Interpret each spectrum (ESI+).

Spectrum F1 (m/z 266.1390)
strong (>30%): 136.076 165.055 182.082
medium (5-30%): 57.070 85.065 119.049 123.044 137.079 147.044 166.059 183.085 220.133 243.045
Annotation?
Composition C14H20NO4+; not identified further. Retention 176 s.
Annotated peaks: 220.133 C13H18NO2+ (CH2O2 lost) | 182.082 C9H12NO3+ (C5H8O lost) | 165.055 C9H9O3+ (C5H11NO lost) | 147.044 C9H7O2+ (C5H13NO2 lost) | 136.076 C8H10NO+ (C6H10O3 lost) | 123.044 C7H7O2+ (C7H13NO2 lost) | 119.049 C8H7O+ (C6H13NO3 lost) | 85.065 C5H9O+ (C9H11NO3 lost) | 57.070 C4H9+

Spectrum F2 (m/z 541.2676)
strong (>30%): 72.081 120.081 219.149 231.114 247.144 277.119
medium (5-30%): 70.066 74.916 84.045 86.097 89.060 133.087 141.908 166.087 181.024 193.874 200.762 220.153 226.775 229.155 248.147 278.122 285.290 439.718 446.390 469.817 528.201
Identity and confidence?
Likely formula C28H36N4O7 ([M+H]+, ion C28H37N4O7+). Retention 178 s.
Annotated peaks: 277.119 C14H17N2O4+ | 247.144 C14H19N2O2+ | 231.114 C13H15N2O2+ | 229.155 C11H21N2O3+ | 219.149 C13H19N2O+ | 181.024 C7H5N2O4+ | 166.087 C9H12NO2+ | 120.081 C8H10N+ | 86.097 C5H12N+ | 84.045 C4H6NO+ | 72.081 C4H10N+ | 70.066 C4H8N+
Possible structures for C28H36N4O7 [M+H]+ (probability): 0.17 CC(C)C(NC(=O)C(N)Cc1ccccc1)C(=O)NC(CCC(=O)O)C(=O)NC(Cc1ccccc1)C(=O)O (in silico) | 0.83 something else

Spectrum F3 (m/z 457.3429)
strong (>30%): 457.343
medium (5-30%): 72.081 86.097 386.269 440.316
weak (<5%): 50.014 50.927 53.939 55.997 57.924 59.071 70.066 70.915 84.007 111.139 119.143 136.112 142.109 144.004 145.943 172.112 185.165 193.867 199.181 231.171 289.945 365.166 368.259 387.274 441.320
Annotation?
Composition C28H45N2O3+; not identified further. Retention 180 s.
Annotated peaks: 457.343 C28H45N2O3+ precursor | 440.316 C28H42NO3+ (NH3 lost) | 386.269 C24H36NO3+ (C4H9N lost) | 368.259 C24H34NO2+ (C4H11NO lost) | 231.171 C11H23N2O3+ | 199.181 C11H23N2O+ | 185.165 C10H21N2O+ | 172.112 C12H14N+ | 136.112 C9H14N+ | 86.097 C5H12N+ | 72.081 C4H10N+ | 70.066 C4H8N+

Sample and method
Organism or sample type: Homo sapiens
Instrument: Q Exactive
Preparation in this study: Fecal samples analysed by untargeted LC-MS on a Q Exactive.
Material: feces
Clinical group: inflammatory bowel disease
Project: IBD Stool Samples Metabolomics
Accession: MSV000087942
